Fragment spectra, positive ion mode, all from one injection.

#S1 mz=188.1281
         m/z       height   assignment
    188.1280          999 C9H18NO3+ precursor
    143.0817           24
    132.0656           10  C5H10NO3+
    114.0916          171   C6H12NO+
    114.0558            7   C5H8NO2+
    102.0553          120   C4H8NO2+
     70.0655            7     C4H8N+
     58.0659           86     C3H8N+
     56.0503           39     C3H6N+
Assignment: The ion is C9H18NO3+. Elutes at 1.0 min.
Candidates for C9H17NO3 [M+H]+, with the chance of each: CC(O)C(NC1CCCC1)C(=O)O 11%; something else 89%

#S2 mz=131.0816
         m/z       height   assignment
    131.0814          893 C5H11N2O2+ precursor
    102.0554          999   C4H8NO2+
     90.0555          656   C3H8NO2+
     88.0398          235   C3H6NO2+
     85.0844          205
     85.0766          388    C4H9N2+
     74.0607          141    C3H8NO+
     72.0689          256
     58.0659          250     C3H8N+
     56.0503          630     C3H6N+
Assignment: The ion is C5H11N2O2+. Elutes at 1.0 min.

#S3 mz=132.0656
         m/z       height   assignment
    102.0552           48   C4H8NO2+
     90.0555          999   C3H8NO2+
     86.0970          264
     86.0606          105    C4H8NO+
     74.0607          150    C3H8NO+
     56.0503           56     C3H6N+
Assignment: The ion is C5H10NO3+. Elutes at 1.0 min.

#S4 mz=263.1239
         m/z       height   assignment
    263.1236          444 C10H19N2O6+ precursor
    160.0605          180  C6H10NO4+
    132.0656          161  C5H10NO3+
    130.0864          999  C6H12NO2+
    130.0499          225   C5H8NO3+
    116.0709          126  C5H10NO2+
    102.0554           55   C4H8NO2+
     84.0814           63    C5H10N+
     58.0660          167     C3H8N+
     56.0503          153     C3H6N+
Assignment: Likely formula C10H18N2O6 ([M+H]+, ion C10H19N2O6+). Elutes at 1.0 min.
Candidates for C10H18N2O6 [M+H]+, with the chance of each: 2-[2-[bis(carboxymethyl)amino]ethyl-ethylamino]acetic acid, CCN(CCN(CC(=O)O)CC(=O)O)CC(=O)O (in silico) 21%; something else 79%

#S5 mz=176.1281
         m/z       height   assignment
    176.1281          999 C8H18NO3+ precursor
    159.0764           43
    144.1019           84  C7H14NO2+
    130.0498           37
    117.0548           34    C5H9O3+
    102.0554          156   C4H8NO2+
    100.1125          125    C6H14N+
     60.0816           30    C3H10N+
     58.0659           91     C3H8N+
     56.0503           50     C3H6N+
Assignment: The ion is C8H18NO3+. Elutes at 1.1 min.

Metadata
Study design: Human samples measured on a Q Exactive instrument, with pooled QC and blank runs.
Run type: pooled QC
Method: Q Exactive
Dataset: data grenoble-08-06-2020-blabla
Repository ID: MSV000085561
